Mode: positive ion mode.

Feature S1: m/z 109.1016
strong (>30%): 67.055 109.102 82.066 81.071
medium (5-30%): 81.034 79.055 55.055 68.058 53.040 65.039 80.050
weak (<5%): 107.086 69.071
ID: The ion is C8H13+. (p = 1.00). Observed at 10.8 min.
Peaks: m/z 109.102 C8H13+ precursor; m/z 81.071 C6H9+ (loss of C2H4); m/z 79.055 C6H7+ (loss of C2H6); m/z 69.071 C5H9+ (loss of C3H4); m/z 67.055 C5H7+ (loss of C3H6); m/z 65.039 C5H5+ (loss of C3H8); m/z 55.055 C4H7+ (loss of C4H6); m/z 53.040 C4H5+ (loss of C4H8)

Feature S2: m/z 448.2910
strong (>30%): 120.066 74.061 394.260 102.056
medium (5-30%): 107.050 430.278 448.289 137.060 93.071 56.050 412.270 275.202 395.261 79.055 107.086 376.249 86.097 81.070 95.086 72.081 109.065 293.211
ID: Ion C22H42NO8+, likely [M+H]+ of C22H41NO8; structure open. (p = 0.81). Observed at 11.0 min.
Peaks: m/z 448.289 C22H42NO8+ precursor; m/z 412.270 C22H38NO6+ (loss of 2 H2O); m/z 394.260 C22H36NO5+ (loss of 3 H2O); m/z 376.249 C22H34NO4+ (loss of H8O4); m/z 137.060 C8H9O2+; m/z 120.066 C4H10NO3+; m/z 109.065 C7H9O+; m/z 107.086 C8H11+; m/z 107.050 C7H7O+; m/z 102.056 C4H8NO2+; m/z 95.086 C7H11+; m/z 93.071 C7H9+; m/z 86.097 C5H12N+; m/z 81.070 C6H9+; m/z 79.055 C6H7+; m/z 74.061 C3H8NO+; m/z 72.081 C4H10N+; m/z 56.050 C3H6N+

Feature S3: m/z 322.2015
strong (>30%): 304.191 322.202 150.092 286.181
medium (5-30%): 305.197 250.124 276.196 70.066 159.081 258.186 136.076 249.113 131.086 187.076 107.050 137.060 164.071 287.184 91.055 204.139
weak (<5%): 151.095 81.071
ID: The ion is C18H28NO4+. (p = 0.99). Observed at 11.0 min.
Peaks: m/z 322.202 C18H28NO4+ precursor; m/z 304.191 C18H26NO3+ (loss of H2O); m/z 286.181 C18H24NO2+ (loss of 2 H2O); m/z 258.186 C17H24NO+ (loss of CH2O2 + H2O); m/z 249.113 C14H17O4+ (loss of C4H11N); m/z 204.139 C13H18NO+; m/z 164.071 C9H10NO2+; m/z 159.081 C11H11O+; m/z 150.092 C9H12NO+; m/z 137.060 C8H9O2+; m/z 136.076 C8H10NO+; m/z 131.086 C10H11+; m/z 107.050 C7H7O+; m/z 91.055 C7H7+; m/z 81.071 C6H9+; m/z 70.066 C4H8N+

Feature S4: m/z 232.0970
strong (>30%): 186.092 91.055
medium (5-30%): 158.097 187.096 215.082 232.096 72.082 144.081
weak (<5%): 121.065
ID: Ion C13H14NO3+, likely [M+H]+ of C13H13NO3; structure open. (p = 0.86). Observed at 11.0 min.
Peaks: m/z 232.096 C13H14NO3+ precursor; m/z 186.092 C12H12NO+ (loss of CH2O2); m/z 158.097 C11H12N+ (loss of C2H2O3); m/z 144.081 C10H10N+ (loss of C3H4O3); m/z 121.065 C8H9O+; m/z 91.055 C7H7+

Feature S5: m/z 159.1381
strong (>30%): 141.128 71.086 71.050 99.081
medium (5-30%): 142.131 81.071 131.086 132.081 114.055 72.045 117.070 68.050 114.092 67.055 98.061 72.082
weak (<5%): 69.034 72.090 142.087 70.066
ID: Ion C9H19O2+, likely [M+H]+ of C9H18O2; structure open. (p = 0.98). Observed at 11.0 min.
Candidates for C9H18O2 [M+H]+, with the chance of each: 1-hydroxynonan-4-one, CCCCCC(=O)CCCO, p=0.19; other, p=0.81
Peaks: m/z 141.128 C9H17O+ (loss of H2O); m/z 99.081 C6H11O+ (loss of C3H8O); m/z 81.071 C6H9+ (loss of C3H10O2); m/z 71.086 C5H11+ (loss of C4H8O2); m/z 71.050 C4H7O+ (loss of C5H12O); m/z 69.034 C4H5O+ (loss of C5H14O); m/z 67.055 C5H7+ (loss of C4H12O2)

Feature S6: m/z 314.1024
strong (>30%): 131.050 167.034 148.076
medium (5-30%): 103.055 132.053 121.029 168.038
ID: Ion C17H16NO5+, likely [M+H]+ of C17H15NO5; structure open. (p = 0.75). Observed at 11.0 min.
Peaks: m/z 167.034 C8H7O4+; m/z 148.076 C9H10NO+; m/z 131.050 C9H7O+; m/z 121.029 C7H5O2+; m/z 103.055 C8H7+

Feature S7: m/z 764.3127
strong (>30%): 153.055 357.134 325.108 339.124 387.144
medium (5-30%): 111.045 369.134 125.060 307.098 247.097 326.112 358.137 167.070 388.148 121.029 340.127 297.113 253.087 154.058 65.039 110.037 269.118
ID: Ion C37H50NO16+, likely [M+NH4]+ of C37H46O16; structure open. (p = 0.95). Observed at 10.9 min.
Peaks: m/z 387.144 C21H23O7+; m/z 369.134 C21H21O6+; m/z 357.134 C20H21O6+; m/z 339.124 C20H19O5+; m/z 325.108 C19H17O5+; m/z 307.098 C19H15O4+; m/z 297.113 C18H17O4+; m/z 269.118 C17H17O3+; m/z 253.087 C16H13O3+; m/z 247.097 C14H15O4+; m/z 167.070 C9H11O3+; m/z 153.055 C8H9O3+; m/z 125.060 C7H9O2+; m/z 121.029 C7H5O2+; m/z 111.045 C6H7O2+; m/z 65.039 C5H5+

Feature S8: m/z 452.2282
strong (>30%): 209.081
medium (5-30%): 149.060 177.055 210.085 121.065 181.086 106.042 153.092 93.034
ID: Ion C23H34NO8+, likely [M+NH4]+ of C23H30O8; structure open. (p = 0.99). Observed at 10.9 min.
Candidates for C23H30O8 [M+NH4]+, with the chance of each: Myristicanol A, COc1cc(C(O)C(C)Oc2c(OC)cc(C=CCO)cc2OC)cc(OC)c1OC, p=0.15; COc1cc(C(OC)C(C)Oc2c(OC)cc(C=CCO)cc2OC)cc(OC)c1O (in silico), p=0.08; other, p=0.77
Peaks: m/z 209.081 C11H13O4+; m/z 181.086 C10H13O3+; m/z 177.055 C10H9O3+; m/z 153.092 C9H13O2+; m/z 149.060 C9H9O2+; m/z 121.065 C8H9O+; m/z 93.034 C6H5O+

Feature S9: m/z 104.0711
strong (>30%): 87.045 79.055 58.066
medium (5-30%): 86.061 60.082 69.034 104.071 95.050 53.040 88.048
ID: Ion C4H10NO2+, likely [M+H]+ of C4H9NO2; structure open. (p = 0.99). Observed at 11.0 min.
Candidates for C4H9NO2 [M+H]+, with the chance of each: gamma-Aminobutyric acid, NCCCC(=O)O, p=0.16; other, p=0.84
Peaks: m/z 104.071 C4H10NO2+ precursor; m/z 87.045 C4H7O2+ (loss of NH3); m/z 86.061 C4H8NO+ (loss of H2O); m/z 69.034 C4H5O+ (loss of H2O + NH3); m/z 60.082 C3H10N+ (loss of CO2); m/z 58.066 C3H8N+ (loss of CH2O2)

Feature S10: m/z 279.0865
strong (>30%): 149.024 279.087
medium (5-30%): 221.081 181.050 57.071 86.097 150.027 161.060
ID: Formula C14H14O6 ([M+H]+), rings plus double bonds: 8. No structure assigned. Observed at 10.8 min.
Peaks: m/z 279.087 C14H15O6+ precursor; m/z 221.081 C12H13O4+ (loss of C2H2O2); m/z 181.050 C9H9O4+ (loss of C5H6O2); m/z 161.060 C10H9O2+; m/z 149.024 C8H5O3+; m/z 57.071 C4H9+

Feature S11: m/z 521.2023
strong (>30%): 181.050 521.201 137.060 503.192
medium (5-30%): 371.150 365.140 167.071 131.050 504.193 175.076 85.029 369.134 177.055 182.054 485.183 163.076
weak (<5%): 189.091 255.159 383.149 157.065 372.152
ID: Ion C26H33O11+, likely [M+H]+ of C26H32O11; structure open. (p = 0.97). Observed at 11.1 min.
Peaks: m/z 521.201 C26H33O11+ precursor; m/z 503.192 C26H31O10+ (loss of H2O); m/z 485.183 C26H29O9+ (loss of 2 H2O); m/z 371.150 C21H23O6+; m/z 369.134 C21H21O6+; m/z 255.159 C14H23O4+; m/z 189.091 C12H13O2+; m/z 181.050 C9H9O4+; m/z 177.055 C10H9O3+; m/z 175.076 C11H11O2+; m/z 167.071 C9H11O3+; m/z 163.076 C10H11O2+; m/z 157.065 C11H9O+; m/z 137.060 C8H9O2+; m/z 131.050 C9H7O+; m/z 85.029 C4H5O2+

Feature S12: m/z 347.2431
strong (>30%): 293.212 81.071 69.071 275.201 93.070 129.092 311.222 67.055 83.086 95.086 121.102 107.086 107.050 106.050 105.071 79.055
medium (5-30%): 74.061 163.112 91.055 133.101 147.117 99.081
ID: Ion C18H35O6+, likely [M+H]+ of C18H34O6; structure open. (p = 0.98). Observed at 10.9 min.
Peaks: m/z 311.222 C18H31O4+ (loss of 2 H2O); m/z 293.212 C18H29O3+ (loss of 3 H2O); m/z 275.201 C18H27O2+ (loss of H8O4); m/z 163.112 C11H15O+; m/z 147.117 C11H15+; m/z 133.101 C10H13+; m/z 129.092 C7H13O2+; m/z 121.102 C9H13+; m/z 107.086 C8H11+; m/z 107.050 C7H7O+; m/z 105.071 C8H9+; m/z 99.081 C6H11O+; m/z 95.086 C7H11+; m/z 93.070 C7H9+; m/z 91.055 C7H7+; m/z 83.086 C6H11+; m/z 81.071 C6H9+; m/z 79.055 C6H7+; m/z 69.071 C5H9+; m/z 67.055 C5H7+

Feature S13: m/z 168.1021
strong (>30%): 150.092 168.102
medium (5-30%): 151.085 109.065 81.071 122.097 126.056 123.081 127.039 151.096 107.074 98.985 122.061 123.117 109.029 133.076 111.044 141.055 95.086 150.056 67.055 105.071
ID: The ion is C9H14NO2+. (p = 1.00). Observed at 10.8 min.
Peaks: m/z 168.102 C9H14NO2+ precursor; m/z 150.092 C9H12NO+ (loss of H2O); m/z 126.056 C6H8NO2+ (loss of C3H6); m/z 123.081 C8H11O+ (loss of CH3NO); m/z 122.097 C8H12N+ (loss of CH2O2); m/z 122.061 C7H8NO+ (loss of C2H6O); m/z 111.044 C6H7O2+ (loss of C3H7N); m/z 109.065 C7H9O+ (loss of C2H5NO); m/z 109.029 C6H5O2+ (loss of C3H9N); m/z 105.071 C8H9+ (loss of CH5NO2); m/z 95.086 C7H11+ (loss of C2H3NO2); m/z 81.071 C6H9+ (loss of C3H5NO2); m/z 67.055 C5H7+

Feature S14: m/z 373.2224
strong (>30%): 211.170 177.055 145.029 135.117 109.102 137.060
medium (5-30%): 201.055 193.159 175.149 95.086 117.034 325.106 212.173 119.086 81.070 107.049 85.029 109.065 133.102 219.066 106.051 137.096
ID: Ion C19H33O7+, likely [M+H]+ of C19H32O7; structure open. (p = 0.99). Observed at 10.8 min.
Peaks: m/z 211.170 C13H23O2+; m/z 201.055 C12H9O3+; m/z 193.159 C13H21O+; m/z 177.055 C10H9O3+; m/z 175.149 C13H19+; m/z 145.029 C9H5O2+; m/z 137.096 C9H13O+; m/z 137.060 C8H9O2+; m/z 135.117 C10H15+; m/z 133.102 C10H13+; m/z 119.086 C9H11+; m/z 117.034 C8H5O+; m/z 109.102 C8H13+; m/z 109.065 C7H9O+; m/z 107.049 C7H7O+; m/z 95.086 C7H11+; m/z 85.029 C4H5O2+; m/z 81.070 C6H9+

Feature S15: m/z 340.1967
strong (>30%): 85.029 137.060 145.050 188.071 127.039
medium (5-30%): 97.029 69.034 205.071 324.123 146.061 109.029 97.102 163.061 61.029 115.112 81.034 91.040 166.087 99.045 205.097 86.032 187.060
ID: Ion C14H30NO8+, likely [M+NH4]+ of C14H26O8; structure open. (p = 0.98). Observed at 10.8 min.
Candidates for C14H26O8 [M+NH4]+, with the chance of each: CCCCCCC(OC1OC(CO)C(O)C(O)C1O)C(=O)O (in silico), p=0.13; other, p=0.87
Peaks: m/z 187.060 C8H11O5+; m/z 166.087 C9H12NO2+; m/z 163.061 C6H11O5+; m/z 145.050 C6H9O4+; m/z 137.060 C8H9O2+; m/z 127.039 C6H7O3+; m/z 115.112 C7H15O+; m/z 109.029 C6H5O2+; m/z 99.045 C5H7O2+; m/z 97.102 C7H13+; m/z 97.029 C5H5O2+; m/z 91.040 C3H7O3+; m/z 85.029 C4H5O2+; m/z 81.034 C5H5O+; m/z 69.034 C4H5O+; m/z 61.029 C2H5O2+

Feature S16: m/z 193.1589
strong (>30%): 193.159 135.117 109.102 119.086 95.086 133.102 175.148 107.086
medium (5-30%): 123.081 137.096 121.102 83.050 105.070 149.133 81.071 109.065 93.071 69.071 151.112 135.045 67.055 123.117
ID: The ion is C13H21O+. (p = 1.00). Observed at 10.8 min.
Peaks: m/z 193.159 C13H21O+ precursor; m/z 175.148 C13H19+ (loss of H2O); m/z 151.112 C10H15O+ (loss of C3H6); m/z 149.133 C11H17+ (loss of C2H4O); m/z 137.096 C9H13O+ (loss of C4H8); m/z 135.117 C10H15+ (loss of C3H6O); m/z 133.102 C10H13+ (loss of C3H8O); m/z 123.117 C9H15+ (loss of C4H6O); m/z 123.081 C8H11O+ (loss of C5H10); m/z 121.102 C9H13+ (loss of C4H8O); m/z 119.086 C9H11+ (loss of C4H10O); m/z 109.102 C8H13+ (loss of C5H8O); m/z 109.065 C7H9O+ (loss of C6H12); m/z 107.086 C8H11+ (loss of C5H10O); m/z 105.070 C8H9+ (loss of C5H12O); m/z 95.086 C7H11+ (loss of C6H10O); m/z 93.071 C7H9+; m/z 83.050 C5H7O+; m/z 81.071 C6H9+; m/z 69.071 C5H9+; m/z 67.055 C5H7+

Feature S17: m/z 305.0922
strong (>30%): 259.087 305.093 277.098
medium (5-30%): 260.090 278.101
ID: Ion C18H13N2O3+, likely [M+H]+ of C18H12N2O3; structure open. (p = 0.98). Observed at 10.9 min.
Candidates for C18H12N2O3 [M+H]+, with the chance of each: O=C(O)c1cc2c([nH]c3ccccc32)c(-c2ccc(O)cc2)n1, p=0.47; O=C(O)c1cc2c([nH]c3ccccc32)c(-c2cccc(O)c2)n1, p=0.13; 6-phenoxy-9H-pyrido[3,4-b]indole-3-carboxylic acid, O=C(O)c1cc2c(cn1)[nH]c1ccc(Oc3ccccc3)cc12, p=0.05; other, p=0.35
Peaks: m/z 305.093 C18H13N2O3+ precursor; m/z 277.098 C17H13N2O2+ (loss of CO); m/z 259.087 C17H11N2O+ (loss of CH2O2)

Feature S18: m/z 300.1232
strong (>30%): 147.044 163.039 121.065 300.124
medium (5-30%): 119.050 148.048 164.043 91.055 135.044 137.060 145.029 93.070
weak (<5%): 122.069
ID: The ion is C17H18NO4+. Likely class: Cinnamic acids and derivatives. (p = 1.00). Observed at 10.8 min.
Peaks: m/z 300.124 C17H18NO4+ precursor; m/z 163.039 C9H7O3+; m/z 147.044 C9H7O2+; m/z 145.029 C9H5O2+; m/z 137.060 C8H9O2+; m/z 135.044 C8H7O2+; m/z 121.065 C8H9O+; m/z 119.050 C8H7O+; m/z 93.070 C7H9+; m/z 91.055 C7H7+

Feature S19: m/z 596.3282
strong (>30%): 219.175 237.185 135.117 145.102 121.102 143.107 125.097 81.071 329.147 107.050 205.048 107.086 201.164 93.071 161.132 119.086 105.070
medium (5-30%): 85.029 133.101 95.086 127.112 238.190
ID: Ion C27H50NO13+, likely [M+NH4]+ of C27H46O13; structure open. (p = 0.99). Observed at 11.0 min.
Peaks: m/z 237.185 C15H25O2+; m/z 219.175 C15H23O+; m/z 201.164 C15H21+; m/z 161.132 C12H17+; m/z 145.102 C11H13+; m/z 143.107 C8H15O2+; m/z 135.117 C10H15+; m/z 133.101 C10H13+; m/z 127.112 C8H15O+; m/z 125.097 C8H13O+; m/z 121.102 C9H13+; m/z 119.086 C9H11+; m/z 107.086 C8H11+; m/z 107.050 C7H7O+; m/z 105.070 C8H9+; m/z 95.086 C7H11+; m/z 93.071 C7H9+; m/z 85.029 C4H5O2+; m/z 81.071 C6H9+

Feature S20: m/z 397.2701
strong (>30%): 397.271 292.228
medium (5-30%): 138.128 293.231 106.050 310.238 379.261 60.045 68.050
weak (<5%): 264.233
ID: Ion C21H37N2O5+, likely [M+H]+ of C21H36N2O5; structure open. Likely class: Carboxylic acids and derivatives. (p = 0.85). Observed at 10.9 min.
Peaks: m/z 397.271 C21H37N2O5+ precursor; m/z 379.261 C21H35N2O4+ (loss of H2O); m/z 310.238 C18H32NO3+ (loss of C3H5NO2); m/z 292.228 C18H30NO2+; m/z 264.233 C17H30NO+; m/z 138.128 C9H16N+; m/z 106.050 C3H8NO3+; m/z 68.050 C4H6N+; m/z 60.045 C2H6NO+

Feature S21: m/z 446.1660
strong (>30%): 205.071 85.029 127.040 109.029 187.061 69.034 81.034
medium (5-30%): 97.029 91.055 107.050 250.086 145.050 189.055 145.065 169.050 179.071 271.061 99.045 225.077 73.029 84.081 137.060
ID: Ion C19H28NO11+, likely [M+NH4]+ of C19H24O11; structure open. (p = 0.99). Observed at 10.8 min.
Peaks: m/z 225.077 C11H13O5+; m/z 205.071 C8H13O6+; m/z 189.055 C11H9O3+; m/z 187.061 C8H11O5+; m/z 179.071 C10H11O3+; m/z 169.050 C8H9O4+; m/z 145.065 C10H9O+; m/z 145.050 C6H9O4+; m/z 137.060 C8H9O2+; m/z 127.040 C6H7O3+; m/z 109.029 C6H5O2+; m/z 107.050 C7H7O+; m/z 99.045 C5H7O2+; m/z 97.029 C5H5O2+; m/z 91.055 C7H7+; m/z 85.029 C4H5O2+; m/z 81.034 C5H5O+; m/z 73.029 C3H5O2+; m/z 69.034 C4H5O+

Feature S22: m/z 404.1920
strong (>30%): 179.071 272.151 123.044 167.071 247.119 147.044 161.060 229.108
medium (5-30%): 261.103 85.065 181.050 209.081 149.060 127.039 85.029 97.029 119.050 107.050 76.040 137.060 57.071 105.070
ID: The ion is C18H30NO9+. (p = 0.96). Observed at 10.9 min.
Peaks: m/z 272.151 C13H22NO5+; m/z 247.119 C11H19O6+; m/z 229.108 C11H17O5+; m/z 209.081 C11H13O4+; m/z 181.050 C9H9O4+; m/z 179.071 C10H11O3+; m/z 167.071 C9H11O3+; m/z 161.060 C10H9O2+; m/z 149.060 C9H9O2+; m/z 147.044 C9H7O2+; m/z 137.060 C8H9O2+; m/z 127.039 C6H7O3+; m/z 123.044 C7H7O2+; m/z 119.050 C8H7O+; m/z 107.050 C7H7O+; m/z 105.070 C8H9+; m/z 97.029 C5H5O2+; m/z 85.065 C5H9O+; m/z 85.029 C4H5O2+; m/z 57.071 C4H9+

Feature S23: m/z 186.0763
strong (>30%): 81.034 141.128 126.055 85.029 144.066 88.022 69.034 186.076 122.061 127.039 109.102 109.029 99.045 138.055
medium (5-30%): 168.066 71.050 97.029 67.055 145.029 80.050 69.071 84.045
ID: The ion is C8H12NO4+. (p = 1.00). Observed at 10.9 min.
Peaks: m/z 186.076 C8H12NO4+ precursor; m/z 168.066 C8H10NO3+ (loss of H2O); m/z 144.066 C6H10NO3+ (loss of C2H2O); m/z 138.055 C7H8NO2+ (loss of CH4O2); m/z 127.039 C6H7O3+ (loss of C2H5NO); m/z 126.055 C6H8NO2+ (loss of C2H4O2); m/z 122.061 C7H8NO+ (loss of CH2O2 + H2O); m/z 109.029 C6H5O2+ (loss of C2H7NO2); m/z 99.045 C5H7O2+ (loss of C3H5NO2); m/z 97.029 C5H5O2+ (loss of C3H7NO2); m/z 85.029 C4H5O2+; m/z 84.045 C4H6NO+; m/z 81.034 C5H5O+; m/z 80.050 C5H6N+; m/z 71.050 C4H7O+; m/z 69.071 C5H9+; m/z 69.034 C4H5O+; m/z 67.055 C5H7+

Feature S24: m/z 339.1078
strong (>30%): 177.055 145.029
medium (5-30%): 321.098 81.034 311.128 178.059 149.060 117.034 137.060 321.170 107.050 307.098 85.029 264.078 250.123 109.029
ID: The ion is C16H19O8+. (p = 1.00). Observed at 10.9 min.
Peaks: m/z 321.098 C16H17O7+ (loss of H2O); m/z 177.055 C10H9O3+; m/z 149.060 C9H9O2+; m/z 145.029 C9H5O2+; m/z 137.060 C8H9O2+; m/z 117.034 C8H5O+; m/z 109.029 C6H5O2+; m/z 107.050 C7H7O+; m/z 85.029 C4H5O2+; m/z 81.034 C5H5O+

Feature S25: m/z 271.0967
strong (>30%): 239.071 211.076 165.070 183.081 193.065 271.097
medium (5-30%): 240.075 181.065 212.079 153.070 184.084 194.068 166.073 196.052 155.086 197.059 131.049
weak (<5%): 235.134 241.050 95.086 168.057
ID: The ion is C16H15O4+. (p = 1.00). Observed at 10.8 min.
Peaks: m/z 271.097 C16H15O4+ precursor; m/z 241.050 C14H9O4+ (loss of C2H6); m/z 239.071 C15H11O3+ (loss of CH4O); m/z 211.076 C14H11O2+ (loss of C2H4O2); m/z 193.065 C14H9O+ (loss of C2H6O3); m/z 183.081 C13H11O+ (loss of C3H4O3); m/z 181.065 C13H9O+ (loss of C3H6O3); m/z 165.070 C13H9+; m/z 155.086 C12H11+; m/z 153.070 C12H9+; m/z 131.049 C9H7O+

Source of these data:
Sample origin: Cyrtopodium glutiniferum
Instrument: Q Exactive Plus
Preparation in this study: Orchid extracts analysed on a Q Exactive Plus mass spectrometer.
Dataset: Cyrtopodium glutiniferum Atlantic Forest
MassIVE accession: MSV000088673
